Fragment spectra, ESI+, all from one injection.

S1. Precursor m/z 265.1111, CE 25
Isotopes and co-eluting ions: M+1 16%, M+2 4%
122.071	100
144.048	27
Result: Composition C12H17N4OS+; not identified further. Class: Diazines. (p = 1.00). Retention time: 66 s.
Assigned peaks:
  122.071: C6H8N3+
  144.048: C6H10NOS+

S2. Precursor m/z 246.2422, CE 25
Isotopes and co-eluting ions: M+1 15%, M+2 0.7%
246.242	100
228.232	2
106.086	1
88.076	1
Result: Composition C14H32NO2+; not identified further. Class: Fatty Acyls. (p = 1.00). Retention time: 69 s.
Assigned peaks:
  228.232: C14H30NO+ (loss of H2O)
  246.242: precursor

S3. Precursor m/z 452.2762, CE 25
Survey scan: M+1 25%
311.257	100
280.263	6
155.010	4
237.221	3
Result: Lipid: LPE 16:1 (C21H42NO7P, [M+H]+). The chain is known only by its carbons and double bonds. Retention time: 103 s.
Assigned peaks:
  280.263: C18H34NO+

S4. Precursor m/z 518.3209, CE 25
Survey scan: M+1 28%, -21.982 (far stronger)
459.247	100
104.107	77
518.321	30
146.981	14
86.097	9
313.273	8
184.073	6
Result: Lipid LPC 16:0 (C24H50NO7P, [M+Na]+), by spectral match. Compound class: lysophosphatidylcholine. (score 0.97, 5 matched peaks). Retention time: 114 s.
Assigned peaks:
  86.097: C5H12N+
  104.107: C5H14NO+
  146.981: C2H5NaO4P+
  518.321: precursor

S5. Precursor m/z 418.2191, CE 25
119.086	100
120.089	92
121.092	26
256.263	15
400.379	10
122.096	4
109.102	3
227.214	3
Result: No confident match or formula. Retention time: 75 s.

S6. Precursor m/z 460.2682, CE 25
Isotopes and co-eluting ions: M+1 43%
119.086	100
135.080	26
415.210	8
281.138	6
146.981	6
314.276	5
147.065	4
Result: Unassigned. Retention time: 110 s.

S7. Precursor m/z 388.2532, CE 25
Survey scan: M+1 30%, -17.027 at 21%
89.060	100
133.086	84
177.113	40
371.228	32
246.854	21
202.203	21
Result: Octaethylene glycol, OCCOCCOCCOCCOCCOCCOCCOCCO or a close isomer (C16H34O9, [M+NH4]+). Class: Organooxygen compounds. (p = 0.91). Retention time: 53 s.
Structure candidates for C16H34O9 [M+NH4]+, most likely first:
  Octaethylene glycol, OCCOCCOCCOCCOCCOCCOCCOCCO, p=45%
  other, p=55%
Assigned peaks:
  89.060: C4H9O2+
  133.086: C6H13O3+
  177.113: C8H17O4+
  371.228: C16H35O9+ (loss of NH3)

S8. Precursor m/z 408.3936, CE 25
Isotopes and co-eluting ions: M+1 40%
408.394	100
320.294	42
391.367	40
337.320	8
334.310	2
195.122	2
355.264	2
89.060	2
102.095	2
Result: Not annotated. Retention time: 108 s.

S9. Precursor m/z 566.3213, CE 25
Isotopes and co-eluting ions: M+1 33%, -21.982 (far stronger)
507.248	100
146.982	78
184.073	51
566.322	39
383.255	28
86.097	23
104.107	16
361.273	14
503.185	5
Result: Ion C28H50NNaO7P+, likely [M+Na]+ of C28H50NO7P; structure open. Class: Glycerophospholipids. (p = 0.94). Retention time: 94 s.
Assigned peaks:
  86.097: C5H12N+
  104.107: C5H14NO+
  146.982: C2H5NaO4P+
  361.273: C21H38NaO3+
  507.248: C25H41NaO7P+ (loss of C3H9N)
  566.322: precursor

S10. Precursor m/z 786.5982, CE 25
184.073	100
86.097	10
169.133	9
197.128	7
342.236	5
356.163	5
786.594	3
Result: Composition C44H85NO8P+; not identified further. Class: Glycerophospholipids. (p = 1.00). Retention time: 57 s.
Assigned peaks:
  86.097: C5H12N+
  184.073: C5H15NO4P+
  356.163: C17H27NO5P+
  786.594: precursor

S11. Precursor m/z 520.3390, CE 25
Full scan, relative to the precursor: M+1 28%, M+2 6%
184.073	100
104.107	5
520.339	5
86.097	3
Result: Lipid: LPC 18:2 (C26H50NO7P, [M+H]+). The chain is known only by its carbons and double bonds. Retention time: 98 s.
Assigned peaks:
  104.107: C5H14NO+
  184.073: C5H15NO4P+
  520.339: precursor

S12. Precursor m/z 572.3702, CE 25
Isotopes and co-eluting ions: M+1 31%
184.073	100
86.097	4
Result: Lipid: LPC 22:4 (C30H54NO7P, [M+H]+). Retention time: 113 s.
Assigned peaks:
  184.073: C5H15NO4P+

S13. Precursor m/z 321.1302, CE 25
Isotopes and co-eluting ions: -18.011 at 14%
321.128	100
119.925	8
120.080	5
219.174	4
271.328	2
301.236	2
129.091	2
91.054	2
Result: No annotation. Retention time: 64 s.

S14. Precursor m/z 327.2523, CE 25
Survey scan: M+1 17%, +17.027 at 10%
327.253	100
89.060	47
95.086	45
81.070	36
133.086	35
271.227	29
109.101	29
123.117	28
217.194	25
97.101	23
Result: Best ion formula, uncertain: C19H35O4+. (p = 0.81). Retention time: 55 s.
Assigned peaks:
  81.070: C6H9+
  95.086: C7H11+
  97.101: C7H13+
  109.101: C8H13+
  123.117: C9H15+
  271.227: C16H31O3+ (loss of C3H4O)
  327.253: precursor

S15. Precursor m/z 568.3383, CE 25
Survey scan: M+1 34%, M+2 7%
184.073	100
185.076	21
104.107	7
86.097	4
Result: Fragments are those of a lysophosphatidylcholine. Mass fits LPC 22:6, C30H50NO7P, as [M+H]+. Double-bond position and branching are not determined. Retention time: 92 s.
Assigned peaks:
  86.097: C5H12N+
  104.107: C5H14NO+
  184.073: C5H15NO4P+

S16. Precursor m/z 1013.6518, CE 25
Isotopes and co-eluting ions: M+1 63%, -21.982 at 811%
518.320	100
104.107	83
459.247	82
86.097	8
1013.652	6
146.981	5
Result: Composition C48H100N2NaO14P2+; not identified further. Class: Glycerophospholipids. (p = 0.99). Retention time: 115 s.
Assigned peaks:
  86.097: C5H12N+
  104.107: C5H14NO+
  1013.652: precursor

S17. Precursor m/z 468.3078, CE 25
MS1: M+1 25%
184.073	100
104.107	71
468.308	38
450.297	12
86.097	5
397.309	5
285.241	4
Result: Level 3: LPC 14:0 | C22H46NO7P | [M+H]+. Retention time: 95 s.
Assigned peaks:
  86.097: C5H12N+
  104.107: C5H14NO+
  184.073: C5H15NO4P+
  397.309: C20H46O5P+ (loss of C2HNO2)
  450.297: C22H45NO6P+ (loss of H2O)
  468.308: precursor

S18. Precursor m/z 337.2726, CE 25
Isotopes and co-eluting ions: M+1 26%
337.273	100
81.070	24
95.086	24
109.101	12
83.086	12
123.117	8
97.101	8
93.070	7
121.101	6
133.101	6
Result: Composition C21H37O3+; not identified further. (p = 1.00). Retention time: 101 s.
Assigned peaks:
  81.070: C6H9+
  83.086: C6H11+
  93.070: C7H9+
  95.086: C7H11+
  97.101: C7H13+
  109.101: C8H13+
  121.101: C9H13+
  123.117: C9H15+
  133.101: C10H13+
  337.273: precursor

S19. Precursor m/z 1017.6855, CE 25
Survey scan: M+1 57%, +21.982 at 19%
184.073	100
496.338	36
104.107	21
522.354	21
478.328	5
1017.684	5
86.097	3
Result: No annotation. Retention time: 116 s.

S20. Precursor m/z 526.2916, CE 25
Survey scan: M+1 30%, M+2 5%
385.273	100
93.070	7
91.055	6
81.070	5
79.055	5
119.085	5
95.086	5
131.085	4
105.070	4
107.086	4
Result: LPE 22:6, C27H44NO7P, [M+H]+; lysophosphatidylethanolamine by its class-specific fragments. Double-bond position and branching are not determined. Retention time: 97 s.
Assigned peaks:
  79.055: C6H7+
  81.070: C6H9+
  91.055: C7H7+
  93.070: C7H9+
  95.086: C7H11+
  119.085: C9H11+
  131.085: C10H11+

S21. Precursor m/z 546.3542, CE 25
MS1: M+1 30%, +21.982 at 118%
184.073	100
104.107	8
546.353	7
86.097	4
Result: Fragments are those of a lysophosphatidylcholine. Mass fits LPC 20:3, C28H52NO7P, as [M+H]+. The chain is known only by its carbons and double bonds. Retention time: 109 s.
Assigned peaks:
  104.107: C5H14NO+
  184.073: C5H15NO4P+
  546.353: precursor

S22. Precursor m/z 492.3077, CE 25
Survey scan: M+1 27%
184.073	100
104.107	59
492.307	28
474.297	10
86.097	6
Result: Fragments are those of a lysophosphatidylcholine. Mass fits LPC 16:2, C24H46NO7P, as [M+H]+. The chain is known only by its carbons and double bonds. Retention time: 84 s.
Assigned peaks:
  86.097: C5H12N+
  104.107: C5H14NO+
  184.073: C5H15NO4P+
  474.297: C24H45NO6P+ (loss of H2O)
  492.307: precursor

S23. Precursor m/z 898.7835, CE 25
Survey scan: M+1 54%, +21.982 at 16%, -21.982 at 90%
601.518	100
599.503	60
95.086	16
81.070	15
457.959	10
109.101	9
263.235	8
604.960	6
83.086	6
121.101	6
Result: [M+NH4]+ of TG 54:5, C57H100O6 (rule-based lipid annotation). Retention time: 56 s.
Assigned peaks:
  81.070: C6H9+
  83.086: C6H11+
  95.086: C7H11+
  109.101: C8H13+
  121.101: C9H13+
  599.503: C39H67O4+
  601.518: C39H69O4+

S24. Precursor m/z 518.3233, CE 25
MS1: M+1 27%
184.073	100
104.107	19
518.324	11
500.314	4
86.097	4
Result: LPC 18:3, C26H48NO7P, [M+H]+; lysophosphatidylcholine by its class-specific fragments. Retention time: 92 s.
Assigned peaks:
  104.107: C5H14NO+
  184.073: C5H15NO4P+
  518.324: precursor

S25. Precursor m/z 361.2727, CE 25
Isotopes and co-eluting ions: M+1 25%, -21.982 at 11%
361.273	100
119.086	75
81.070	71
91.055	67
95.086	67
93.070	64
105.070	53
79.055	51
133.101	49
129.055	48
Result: Composition C23H37O3+; not identified further. (p = 1.00). Retention time: 101 s.
Assigned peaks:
  79.055: C6H7+
  81.070: C6H9+
  91.055: C7H7+
  93.070: C7H9+
  95.086: C7H11+
  105.070: C8H9+
  119.086: C9H11+
  129.055: C6H9O3+
  133.101: C10H13+
  361.273: precursor

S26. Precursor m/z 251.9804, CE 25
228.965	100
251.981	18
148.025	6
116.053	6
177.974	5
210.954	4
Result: Not annotated. Retention time: 97 s.

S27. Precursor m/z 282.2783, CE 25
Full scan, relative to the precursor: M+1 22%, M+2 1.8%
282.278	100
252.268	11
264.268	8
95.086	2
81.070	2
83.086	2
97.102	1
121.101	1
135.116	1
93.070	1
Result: Composition C18H36NO+; not identified further. Possibly formed in the source. (p = 1.00). Retention time: 112 s.
Assigned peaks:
  81.070: C6H9+
  83.086: C6H11+
  93.070: C7H9+
  95.086: C7H11+
  97.102: C7H13+
  121.101: C9H13+
  135.116: C10H15+
  252.268: C17H34N+ (loss of CH2O)
  264.268: C18H34N+ (loss of H2O)
  282.278: precursor

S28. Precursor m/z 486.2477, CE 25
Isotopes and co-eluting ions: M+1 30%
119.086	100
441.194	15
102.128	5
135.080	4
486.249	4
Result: Unassigned. Retention time: 74 s.

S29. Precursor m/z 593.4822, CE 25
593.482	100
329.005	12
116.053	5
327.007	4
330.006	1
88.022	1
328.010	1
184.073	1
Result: Not annotated. Retention time: 77 s.

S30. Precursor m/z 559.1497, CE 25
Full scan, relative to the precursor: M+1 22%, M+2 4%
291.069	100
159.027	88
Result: Composition C20H24N8NaO10+; not identified further. (p = 0.98). Retention time: 58 s.

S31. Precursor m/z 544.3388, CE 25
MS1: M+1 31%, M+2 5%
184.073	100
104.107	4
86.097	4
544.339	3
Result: Lipid: LPC 20:4 (C28H50NO7P, [M+H]+). Retention time: 95 s.
Assigned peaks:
  104.107: C5H14NO+
  184.073: C5H15NO4P+
  544.339: precursor

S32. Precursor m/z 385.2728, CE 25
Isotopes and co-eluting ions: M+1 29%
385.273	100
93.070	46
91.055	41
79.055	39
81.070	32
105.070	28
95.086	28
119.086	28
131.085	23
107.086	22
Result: Composition C25H37O3+; not identified further. (p = 1.00). Retention time: 93 s.
Assigned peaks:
  79.055: C6H7+
  81.070: C6H9+
  91.055: C7H7+
  93.070: C7H9+
  95.086: C7H11+
  105.070: C8H9+
  107.086: C8H11+
  119.086: C9H11+
  131.085: C10H11+
  385.273: precursor

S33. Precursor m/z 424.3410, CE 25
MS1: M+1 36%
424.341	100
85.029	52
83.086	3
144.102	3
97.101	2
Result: Composition C25H46NO4+; not identified further. (p = 1.00). Retention time: 105 s.
Assigned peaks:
  83.086: C6H11+
  85.029: C4H5O2+
  97.101: C7H13+
  144.102: C7H14NO2+
  424.341: precursor

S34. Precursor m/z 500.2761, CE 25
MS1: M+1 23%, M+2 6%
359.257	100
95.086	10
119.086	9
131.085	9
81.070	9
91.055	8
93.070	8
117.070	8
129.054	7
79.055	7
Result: Lipid: LPE 20:5 (C25H42NO7P, [M+H]+). Retention time: 86 s.
Assigned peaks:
  79.055: C6H7+
  81.070: C6H9+
  91.055: C7H7+
  93.070: C7H9+
  95.086: C7H11+
  117.070: C9H9+
  119.086: C9H11+
  129.054: C6H9O3+
  131.085: C10H11+

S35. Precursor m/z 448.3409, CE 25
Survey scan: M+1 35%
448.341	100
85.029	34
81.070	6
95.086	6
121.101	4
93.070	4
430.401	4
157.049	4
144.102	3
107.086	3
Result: [M+H]+ of CAR 20:4, C27H45NO4 (rule-based lipid annotation). Double-bond position and branching are not determined. Retention time: 96 s.
Assigned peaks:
  81.070: C6H9+
  85.029: C4H5O2+
  93.070: C7H9+
  95.086: C7H11+
  107.086: C8H11+
  121.101: C9H13+
  144.102: C7H14NO2+
  157.049: C7H9O4+
  448.341: precursor

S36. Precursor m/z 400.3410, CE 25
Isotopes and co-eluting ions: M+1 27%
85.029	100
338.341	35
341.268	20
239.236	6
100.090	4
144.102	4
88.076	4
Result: Level 3: CAR 16:0 | C23H45NO4 | [M+H]+. Retention time: 114 s.
Assigned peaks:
  85.029: C4H5O2+
  338.341: C22H44NO+ (loss of CH2O3)
  341.268: C20H37O4+ (loss of C3H9N)

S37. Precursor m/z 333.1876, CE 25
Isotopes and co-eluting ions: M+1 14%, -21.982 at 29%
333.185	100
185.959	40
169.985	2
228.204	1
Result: Unknown. Retention time: 60 s.

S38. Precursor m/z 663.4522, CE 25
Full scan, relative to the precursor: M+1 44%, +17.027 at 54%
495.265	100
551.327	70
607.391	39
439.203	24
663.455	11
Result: [M+H]+, C42H63O4P, CC(C)(C)c1ccc(OP(=O)(Oc2ccc(C(C)(C)C)cc2C(C)(C)C)Oc2ccc(C(C)(C)C)cc2C(C)(C)C)c(C(C)(C)C)c1, Tris(2,4-di-tert-butylphenyl)phosphate [level 2]. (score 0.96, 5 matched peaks). Retention time: 52 s.
Assigned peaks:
  439.203: C26H32O4P+
  495.265: C30H40O4P+
  551.327: C34H48O4P+
  607.391: C38H56O4P+ (loss of C4H8)
  663.455: precursor

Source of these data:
Organism: Mus musculus
Instrument: Thermo Q Exactive Plus Orbitrap
Treatment: 24 h fasting, no NAC
Method: positive mode, reversed phase C18
Genotype: wild type
Material: liver
This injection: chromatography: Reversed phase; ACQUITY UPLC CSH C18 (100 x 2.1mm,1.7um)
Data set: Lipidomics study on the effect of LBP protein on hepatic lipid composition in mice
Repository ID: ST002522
